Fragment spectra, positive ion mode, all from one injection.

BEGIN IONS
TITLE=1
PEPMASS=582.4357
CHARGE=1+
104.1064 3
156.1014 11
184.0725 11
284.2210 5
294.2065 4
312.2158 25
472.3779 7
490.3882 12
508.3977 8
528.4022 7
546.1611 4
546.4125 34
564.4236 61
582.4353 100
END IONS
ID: Best ion formula, uncertain: C33H60NO7+. Eluted at 8.4 min.
Peaks: 582.4353 precursor; 564.4236 C33H58NO6+; 546.4125 C33H56NO5+; 528.4022 C33H54NO4+; 508.3977 C30H54NO5+; 490.3882 C30H52NO4+; 472.3779 C30H50NO3+; 312.2158 C17H30NO4+; 284.2210 C16H30NO3+; 184.0725 C9H12O4+•; 156.1014 C8H14NO2+; 104.1064 C5H14NO+

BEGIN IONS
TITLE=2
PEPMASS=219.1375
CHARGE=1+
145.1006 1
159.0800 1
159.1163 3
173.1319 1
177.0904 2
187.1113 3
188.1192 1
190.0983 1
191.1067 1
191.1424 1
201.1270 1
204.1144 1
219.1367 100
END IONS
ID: The ion is C14H19O2+. Eluted at 8.5 min.
Peaks: 219.1367 precursor; 204.1144 C13H16O2+•; 201.1270 C14H17O+; 191.1424 C13H19O+; 191.1067 C12H15O2+; 190.0983 C12H14O2+•; 188.1192 C13H16O+•; 187.1113 C13H15O+; 177.0904 C11H13O2+; 173.1319 C13H17+; 159.1163 C12H15+; 159.0800 C11H11O+; 145.1006 C11H13+

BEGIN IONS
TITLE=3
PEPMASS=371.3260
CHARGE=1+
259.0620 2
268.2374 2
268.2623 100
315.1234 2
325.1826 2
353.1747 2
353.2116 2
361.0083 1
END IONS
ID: The ion is C21H43N2O3+. Eluted at 8.6 min.
Peaks: 268.2623 C17H34NO+

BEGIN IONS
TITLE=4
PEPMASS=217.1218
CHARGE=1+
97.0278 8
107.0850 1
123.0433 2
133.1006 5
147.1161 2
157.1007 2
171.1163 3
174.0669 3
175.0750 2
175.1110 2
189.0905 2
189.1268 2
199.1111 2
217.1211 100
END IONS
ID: The ion is C14H17O2+. Eluted at 8.6 min.
Peaks: 217.1211 precursor; 199.1111 C14H15O+; 189.1268 C13H17O+; 189.0905 C12H13O2+; 175.1110 C12H15O+; 175.0750 C11H11O2+; 174.0669 C11H10O2+•; 171.1163 C13H15+; 157.1007 C12H13+; 147.1161 C11H15+; 133.1006 C10H13+; 123.0433 C7H7O2+; 107.0850 C8H11+; 97.0278 C5H5O2+

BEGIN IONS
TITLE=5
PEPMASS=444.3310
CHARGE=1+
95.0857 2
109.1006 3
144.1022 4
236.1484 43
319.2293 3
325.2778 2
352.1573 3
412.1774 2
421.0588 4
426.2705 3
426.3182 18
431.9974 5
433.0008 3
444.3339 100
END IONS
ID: Fragments are those of a lyso-DGTS or lyso-DGTA betaine lipid. Mass fits LDGTS 14:1, C24H45NO6, as [M+H]+. Eluted at 8.7 min.
Peaks: 444.3339 precursor; 236.1484 C10H22NO5+; 144.1022 C7H14NO2+; 109.1006 C8H13+; 95.0857 C7H11+

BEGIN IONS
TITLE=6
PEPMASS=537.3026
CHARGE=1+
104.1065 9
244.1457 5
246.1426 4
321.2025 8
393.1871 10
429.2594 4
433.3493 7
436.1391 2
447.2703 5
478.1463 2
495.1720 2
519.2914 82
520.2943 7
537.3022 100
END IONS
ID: Likely formula C27H46O9 ([M+Na]+, ion C27H46NaO9+). Eluted at 8.8 min.
Peaks: 537.3022 precursor; 519.2914 C27H44NaO8+; 447.2703 C24H40NaO6+; 429.2594 C24H38NaO5+; 393.1871 C19H30NaO7+; 321.2025 C17H30NaO4+

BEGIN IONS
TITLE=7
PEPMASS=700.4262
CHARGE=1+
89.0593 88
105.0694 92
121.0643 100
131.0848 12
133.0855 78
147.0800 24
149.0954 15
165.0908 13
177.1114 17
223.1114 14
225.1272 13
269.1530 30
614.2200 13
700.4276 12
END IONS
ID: Likely formula C36H58O12 ([M+NH4]+, ion C36H62NO12+). Eluted at 8.8 min.
Peaks: 700.4276 precursor; 269.1530 C18H21O2+; 225.1272 C16H17O+; 223.1114 C16H15O+; 177.1114 C8H17O4+; 165.0908 C10H13O2+; 149.0954 C10H13O+; 147.0800 C10H11O+; 133.0855 C6H13O3+; 131.0848 C10H11+; 121.0643 C8H9O+; 105.0694 C8H9+; 89.0593 C4H9O2+

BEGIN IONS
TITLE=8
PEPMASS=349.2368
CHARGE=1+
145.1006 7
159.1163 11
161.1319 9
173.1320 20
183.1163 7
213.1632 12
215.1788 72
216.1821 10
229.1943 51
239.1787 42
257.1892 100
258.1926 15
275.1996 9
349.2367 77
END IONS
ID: Likely formula C21H32O4 ([M+H]+, ion C21H33O4+). Eluted at 8.8 min.
Peaks: 349.2367 precursor; 275.1996 C18H27O2+; 257.1892 C18H25O+; 239.1787 C18H23+; 229.1943 C17H25+; 215.1788 C16H23+; 213.1632 C16H21+; 183.1163 C14H15+; 173.1320 C13H17+; 161.1319 C12H17+; 159.1163 C12H15+; 145.1006 C11H13+

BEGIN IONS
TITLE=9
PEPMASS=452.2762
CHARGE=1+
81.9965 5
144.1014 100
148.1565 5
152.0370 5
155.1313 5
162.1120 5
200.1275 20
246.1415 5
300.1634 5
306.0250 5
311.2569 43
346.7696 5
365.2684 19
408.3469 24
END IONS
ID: LPE 16:1, C21H42NO7P, [M+H]+; lysophosphatidylethanolamine by its class-specific fragments. Eluted at 8.9 min.
Peaks: 311.2569 C19H35O3+; 200.1275 C10H18NO3+; 162.1120 C7H16NO3+; 144.1014 C7H14NO2+

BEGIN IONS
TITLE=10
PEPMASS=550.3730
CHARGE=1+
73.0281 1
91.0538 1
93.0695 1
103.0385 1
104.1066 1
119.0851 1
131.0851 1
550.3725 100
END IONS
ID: Formula only (level 4): ion C31H52NO7+; adduct uncertain. Eluted at 9.0 min.
Peaks: 550.3725 precursor; 131.0851 C10H11+; 119.0851 C9H11+; 104.1066 C5H14NO+; 103.0385 C4H7O3+; 93.0695 C7H9+; 91.0538 C7H7+; 73.0281 C3H5O2+

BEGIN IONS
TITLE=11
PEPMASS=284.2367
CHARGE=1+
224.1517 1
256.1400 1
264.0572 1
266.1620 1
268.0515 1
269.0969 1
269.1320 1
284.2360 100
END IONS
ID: No confident match or formula. Eluted at 9.0 min.

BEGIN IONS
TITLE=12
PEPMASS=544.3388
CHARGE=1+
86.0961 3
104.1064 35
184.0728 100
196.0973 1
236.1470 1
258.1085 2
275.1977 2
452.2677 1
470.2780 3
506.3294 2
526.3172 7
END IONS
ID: Fragments are those of a lysophosphatidylcholine. Mass fits LPC 20:4, C28H50NO7P, as [M+H]+. Eluted at 9.2 min.
Peaks: 184.0728 C5H15NO4P+; 104.1064 C5H14NO+

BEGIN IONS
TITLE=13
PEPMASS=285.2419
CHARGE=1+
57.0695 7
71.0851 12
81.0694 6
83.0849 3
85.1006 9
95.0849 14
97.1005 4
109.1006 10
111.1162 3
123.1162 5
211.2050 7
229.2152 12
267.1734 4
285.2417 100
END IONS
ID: The ion is C17H33O3+. Eluted at 9.2 min.
Peaks: 285.2417 precursor; 229.2152 C14H29O2+; 211.2050 C14H27O+; 123.1162 C9H15+; 111.1162 C8H15+; 109.1006 C8H13+; 97.1005 C7H13+; 95.0849 C7H11+; 85.1006 C6H13+; 83.0849 C6H11+; 81.0694 C6H9+; 71.0851 C5H11+; 57.0695 C4H9+

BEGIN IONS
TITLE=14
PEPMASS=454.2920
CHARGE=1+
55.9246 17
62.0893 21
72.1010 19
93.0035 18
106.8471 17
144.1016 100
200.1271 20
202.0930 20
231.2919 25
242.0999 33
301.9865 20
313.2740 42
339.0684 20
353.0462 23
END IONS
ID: Lipid: LPE 16:0 (C21H44NO7P, [M+H]+). Eluted at 9.3 min.
Peaks: 200.1271 C10H18NO3+; 144.1016 C7H14NO2+

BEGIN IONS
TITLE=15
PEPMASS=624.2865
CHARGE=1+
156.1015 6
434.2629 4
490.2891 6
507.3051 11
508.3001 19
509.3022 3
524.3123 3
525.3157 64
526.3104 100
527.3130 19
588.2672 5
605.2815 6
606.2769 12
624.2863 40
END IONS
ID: Precursor ion composition C36H44ClFNO5+; no structure assigned. Eluted at 9.4 min.
Peaks: 624.2863 precursor; 606.2769 C36H42ClFNO4+; 588.2672 C36H40ClFNO3+; 526.3104 C35H41FNO2+; 525.3157 C36H42FO2+; 508.3001 C35H39FNO+; 507.3051 C33H43ClFN+•; 490.2891 C35H37FN+; 156.1015 C8H14NO2+

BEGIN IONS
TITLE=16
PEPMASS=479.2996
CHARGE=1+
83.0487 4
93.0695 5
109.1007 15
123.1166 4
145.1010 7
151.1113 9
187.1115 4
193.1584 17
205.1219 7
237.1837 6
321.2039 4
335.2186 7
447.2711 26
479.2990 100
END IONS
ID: Best ion formula, uncertain: C27H43O7+. Eluted at 9.5 min.
Peaks: 479.2990 precursor; 447.2711 C26H39O6+; 321.2039 C19H29O4+; 237.1837 C15H25O2+; 205.1219 C13H17O2+; 193.1584 C13H21O+; 187.1115 C13H15O+; 151.1113 C10H15O+; 145.1010 C11H13+; 123.1166 C9H15+; 109.1007 C8H13+; 93.0695 C7H9+; 83.0487 C5H7O+

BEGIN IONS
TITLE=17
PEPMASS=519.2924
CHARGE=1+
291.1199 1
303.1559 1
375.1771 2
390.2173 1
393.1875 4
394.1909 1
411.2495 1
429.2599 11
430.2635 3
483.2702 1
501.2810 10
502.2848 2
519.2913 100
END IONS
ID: Likely formula C27H44O8 ([M+Na]+, ion C27H44NaO8+). Eluted at 9.5 min.
Peaks: 519.2913 precursor; 501.2810 C27H42NaO7+; 429.2599 C24H38NaO5+; 411.2495 C24H36NaO4+; 393.1875 C19H30NaO7+; 375.1771 C19H28NaO6+; 303.1559 C16H24NaO4+; 291.1199 C14H20NaO5+

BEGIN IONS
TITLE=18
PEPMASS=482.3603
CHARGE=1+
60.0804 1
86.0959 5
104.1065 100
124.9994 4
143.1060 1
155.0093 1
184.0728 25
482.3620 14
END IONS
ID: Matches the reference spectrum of LPC O-16:0: C24H52NO6P, ion [M+H]+. Branching and the place of the chain on the backbone are not determined. Compound class: ether lysophosphatidylcholine. Eluted at 9.6 min.
Peaks: 482.3620 precursor; 184.0728 C5H15NO4P+; 124.9994 C2H6O4P+; 104.1065 C5H14NO+; 86.0959 C5H12N+; 60.0804 C3H10N+

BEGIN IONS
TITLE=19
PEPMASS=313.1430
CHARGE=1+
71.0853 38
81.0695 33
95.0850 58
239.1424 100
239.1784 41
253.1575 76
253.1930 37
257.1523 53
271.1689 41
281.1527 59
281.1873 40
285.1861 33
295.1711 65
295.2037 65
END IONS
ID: The ion is C19H21O4+. Eluted at 9.8 min.
Peaks: 257.1523 C17H21O2+; 239.1424 C17H19O+; 95.0850 C7H11+; 81.0695 C6H9+; 71.0853 C5H11+

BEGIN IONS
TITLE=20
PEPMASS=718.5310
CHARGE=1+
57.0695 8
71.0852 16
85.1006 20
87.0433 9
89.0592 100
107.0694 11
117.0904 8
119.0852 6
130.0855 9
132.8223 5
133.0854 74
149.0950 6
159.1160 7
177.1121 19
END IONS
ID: Likely formula C35H72O13 ([M+NH4]+, ion C35H76NO13+). Class: Organooxygen compounds. Eluted at 9.9 min.
Peaks: 177.1121 C8H17O4+; 159.1160 C12H15+; 149.0950 C10H13O+; 133.0854 C6H13O3+; 119.0852 C9H11+; 117.0904 C6H13O2+; 107.0694 C4H11O3+; 89.0592 C4H9O2+; 87.0433 C4H7O2+; 85.1006 C6H13+; 71.0852 C5H11+; 57.0695 C4H9+
Candidates for C35H72O13 [M+NH4]+, with the chance of each: CCCCCCCCCCCOCCOCCOCCOCCOCCOCCOCCOCCOCCOCCOCCOCCO (48%); not listed (52%)

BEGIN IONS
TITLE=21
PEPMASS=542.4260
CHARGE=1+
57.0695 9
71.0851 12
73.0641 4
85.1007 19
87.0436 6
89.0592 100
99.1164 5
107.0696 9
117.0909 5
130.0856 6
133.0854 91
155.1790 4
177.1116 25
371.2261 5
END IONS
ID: The ion is C27H60NO9+. Class: Organooxygen compounds. Eluted at 9.9 min.
Peaks: 371.2261 C16H35O9+; 177.1116 C8H17O4+; 133.0854 C6H13O3+; 117.0909 C6H13O2+; 107.0696 C4H11O3+; 99.1164 C7H15+; 89.0592 C4H9O2+; 87.0436 C4H7O2+; 85.1007 C6H13+; 71.0851 C5H11+; 57.0695 C4H9+

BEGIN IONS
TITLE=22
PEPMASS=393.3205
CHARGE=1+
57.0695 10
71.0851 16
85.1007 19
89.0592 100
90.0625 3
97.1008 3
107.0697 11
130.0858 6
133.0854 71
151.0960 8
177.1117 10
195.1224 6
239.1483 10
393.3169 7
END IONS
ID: Likely formula C21H44O6 ([M+H]+, ion C21H45O6+). Class: Organooxygen compounds. Eluted at 10.0 min.
Peaks: 393.3169 precursor; 239.1483 C10H23O6+; 195.1224 C8H19O5+; 151.0960 C6H15O4+; 107.0697 C4H11O3+; 85.1007 C6H13+; 71.0851 C5H11+; 57.0695 C4H9+
Candidates for C21H44O6 [M+H]+, with the chance of each: 2-[2-[2-[2-(2-undecoxyethoxy)ethoxy]ethoxy]ethoxy]ethanol, CCCCCCCCCCCOCCOCCOCCOCCOCCO (43%); CCCCCCCC(C)CCOCCOCCOCCOCCOCCO (3%); CCCCCCC(C)CCCOCCOCCOCCOCCOCCO (3%); not listed (51%)

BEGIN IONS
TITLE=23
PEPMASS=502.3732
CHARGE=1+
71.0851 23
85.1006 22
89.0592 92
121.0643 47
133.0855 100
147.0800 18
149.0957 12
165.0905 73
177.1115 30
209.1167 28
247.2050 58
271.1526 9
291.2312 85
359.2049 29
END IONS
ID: The ion is C27H52NO7+. Class: Benzene and substituted derivatives. Eluted at 10.0 min.
Peaks: 359.2049 C18H31O7+; 271.1526 C14H23O5+; 247.2050 C17H27O+; 209.1167 C12H17O3+; 165.0905 C10H13O2+; 149.0957 C10H13O+; 147.0800 C10H11O+; 121.0643 C8H9O+; 85.1006 C6H13+; 71.0851 C5H11+

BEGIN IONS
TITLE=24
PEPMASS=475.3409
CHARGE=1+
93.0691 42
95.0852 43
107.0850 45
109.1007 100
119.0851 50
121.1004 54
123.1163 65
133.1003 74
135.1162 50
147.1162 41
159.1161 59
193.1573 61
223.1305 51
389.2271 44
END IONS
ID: The ion is C29H47O5+. Eluted at 10.2 min.
Peaks: 193.1573 C13H21O+; 159.1161 C12H15+; 147.1162 C11H15+; 135.1162 C10H15+; 133.1003 C10H13+; 123.1163 C9H15+; 121.1004 C9H13+; 119.0851 C9H11+; 109.1007 C8H13+; 107.0850 C8H11+; 95.0852 C7H11+; 93.0691 C7H9+

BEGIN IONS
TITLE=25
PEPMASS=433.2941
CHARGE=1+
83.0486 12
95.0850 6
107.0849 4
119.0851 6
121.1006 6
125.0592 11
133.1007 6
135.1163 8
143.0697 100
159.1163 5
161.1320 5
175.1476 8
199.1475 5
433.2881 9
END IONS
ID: The ion is C26H41O5+. Eluted at 10.2 min.
Peaks: 433.2881 precursor; 199.1475 C15H19+; 175.1476 C13H19+; 161.1320 C12H17+; 159.1163 C12H15+; 143.0697 C7H11O3+; 135.1163 C10H15+; 133.1007 C10H13+; 125.0592 C7H9O2+; 121.1006 C9H13+; 119.0851 C9H11+; 107.0849 C8H11+; 95.0850 C7H11+; 83.0486 C5H7O+

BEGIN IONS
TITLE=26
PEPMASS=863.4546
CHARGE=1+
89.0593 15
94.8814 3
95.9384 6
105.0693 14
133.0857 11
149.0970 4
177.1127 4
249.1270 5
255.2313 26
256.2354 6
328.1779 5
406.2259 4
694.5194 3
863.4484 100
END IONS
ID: Likely formula C47H68O13 ([M+Na]+, ion C47H68NaO13+). Another ion of the same compound would help confirm this. Eluted at 10.3 min.
Peaks: 863.4484 precursor; 406.2259 C28H31NaO+•; 328.1779 C22H25NaO+•; 255.2313 C16H31O2+; 249.1270 C18H17O+; 105.0693 C8H9+

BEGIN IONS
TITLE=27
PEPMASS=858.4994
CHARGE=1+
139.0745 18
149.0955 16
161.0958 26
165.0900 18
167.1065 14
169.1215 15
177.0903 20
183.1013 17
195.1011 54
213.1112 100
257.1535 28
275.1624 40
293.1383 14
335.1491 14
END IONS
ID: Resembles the [M+NH4]+ spectrum of pectenotoxin 2 (CC1=CC(C)CC2(C)CCC(O2)C23CCC(C)(CC(O2)C2OC(C)(CC2=O)C(O)C2CCC4(CCCC(O4)C(C)C(=O)OC4CC(C5(O)OCCC(C)C5O)OC4C=C1)O2)O3, m/z 876.5104); the precursor differs by -H2O. That gives C47H72NO13+. The scaffold is a hypothesis. Eluted at 10.4 min.
Peaks: 275.1624 C17H23O3+; 257.1535 C17H21O2+; 213.1112 C11H17O4+; 195.1011 C11H15O3+; 183.1013 C10H15O3+; 177.0903 C11H13O2+; 169.1215 C10H17O2+; 167.1065 C10H15O2+; 165.0900 C10H13O2+; 161.0958 C11H13O+; 149.0955 C10H13O+; 139.0745 C8H11O2+

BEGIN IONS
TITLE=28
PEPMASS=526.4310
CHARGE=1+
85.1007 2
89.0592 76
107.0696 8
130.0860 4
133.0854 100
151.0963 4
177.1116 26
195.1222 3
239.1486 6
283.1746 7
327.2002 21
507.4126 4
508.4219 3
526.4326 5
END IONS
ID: Likely formula C27H56O8 ([M+NH4]+, ion C27H60NO8+). Class: Organooxygen compounds. Eluted at 10.5 min.
Peaks: 526.4326 precursor; 327.2002 C14H31O8+; 283.1746 C12H27O7+; 239.1486 C10H23O6+; 107.0696 C4H11O3+
Candidates for C27H56O8 [M+NH4]+, with the chance of each: CCCCCCCCCCCCCOCCOCCOCCOCCOCCOCCOCCO (19%); CCCCCCCCCCCC(C)OCCOCCOCCOCCOCCOCCOCCO (in silico) (10%); not listed (71%)

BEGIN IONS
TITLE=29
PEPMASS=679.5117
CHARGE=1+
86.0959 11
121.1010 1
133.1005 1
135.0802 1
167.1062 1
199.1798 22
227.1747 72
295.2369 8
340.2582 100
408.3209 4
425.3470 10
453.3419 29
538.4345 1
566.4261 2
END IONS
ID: The ion is C36H67N6O6+. Class: Carboxylic acids and derivatives. Eluted at 10.5 min.
Peaks: 453.3419 C24H45N4O4+; 425.3470 C23H45N4O3+; 408.3209 C23H42N3O3+; 340.2582 C18H34N3O3+; 295.2369 C17H31N2O2+; 227.1747 C12H23N2O2+; 199.1798 C11H23N2O+; 86.0959 C5H12N+

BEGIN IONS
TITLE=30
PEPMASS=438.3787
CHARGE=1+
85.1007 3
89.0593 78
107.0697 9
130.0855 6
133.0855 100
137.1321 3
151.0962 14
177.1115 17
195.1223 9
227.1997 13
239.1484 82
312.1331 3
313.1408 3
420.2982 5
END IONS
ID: Likely formula C23H48O6 ([M+NH4]+, ion C23H52NO6+). Class: Organooxygen compounds. Eluted at 10.5 min.
Peaks: 239.1484 C10H23O6+; 227.1997 C14H27O2+; 195.1223 C8H19O5+; 151.0962 C6H15O4+; 107.0697 C4H11O3+
Candidates for C23H48O6 [M+NH4]+, with the chance of each: 2-[2-[2-[2-(2-tridecoxyethoxy)ethoxy]ethoxy]ethoxy]ethanol, CCCCCCCCCCCCCOCCOCCOCCOCCOCCO (22%); CCCCCCCCCCCC(C)OCCOCCOCCOCCOCCO (in silico) (5%); not listed (73%)

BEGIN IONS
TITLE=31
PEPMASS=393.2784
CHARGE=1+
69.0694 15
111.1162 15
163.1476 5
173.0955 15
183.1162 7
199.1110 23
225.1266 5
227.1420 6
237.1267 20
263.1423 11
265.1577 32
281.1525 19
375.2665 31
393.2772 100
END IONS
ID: The ion is C27H37O2+. Eluted at 10.5 min.
Peaks: 393.2772 precursor; 375.2665 C27H35O+; 281.1525 C19H21O2+; 265.1577 C19H21O+; 263.1423 C19H19O+; 237.1267 C17H17O+; 227.1420 C16H19O+; 225.1266 C16H17O+; 199.1110 C14H15O+; 183.1162 C14H15+; 173.0955 C12H13O+; 163.1476 C12H19+; 111.1162 C8H15+; 69.0694 C5H9+

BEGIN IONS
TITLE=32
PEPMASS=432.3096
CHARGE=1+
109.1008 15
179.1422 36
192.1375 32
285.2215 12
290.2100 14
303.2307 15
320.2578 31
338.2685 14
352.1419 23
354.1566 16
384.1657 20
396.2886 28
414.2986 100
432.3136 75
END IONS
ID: Unassigned. Eluted at 10.7 min.

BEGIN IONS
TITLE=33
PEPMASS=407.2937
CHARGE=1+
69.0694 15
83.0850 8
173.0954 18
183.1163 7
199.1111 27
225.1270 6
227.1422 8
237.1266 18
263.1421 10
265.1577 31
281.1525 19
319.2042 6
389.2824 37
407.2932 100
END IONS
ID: The ion is C28H39O2+. Eluted at 10.7 min.
Peaks: 407.2932 precursor; 389.2824 C28H37O+; 319.2042 C23H27O+; 281.1525 C19H21O2+; 265.1577 C19H21O+; 263.1421 C19H19O+; 237.1266 C17H17O+; 227.1422 C16H19O+; 225.1270 C16H17O+; 199.1111 C14H15O+; 183.1163 C14H15+; 173.0954 C12H13O+; 83.0850 C6H11+; 69.0694 C5H9+

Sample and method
Source given for the study: environmental samples
MS platform: LTQ Orbitrap Elite
This injection: material: seawater dissolved organic matter; setting: coastal pier, diel sampling; method: positive mode DDA LC-MS/MS, LTQ Orbitrap Elite; extract: PPL solid-phase extraction
Dataset: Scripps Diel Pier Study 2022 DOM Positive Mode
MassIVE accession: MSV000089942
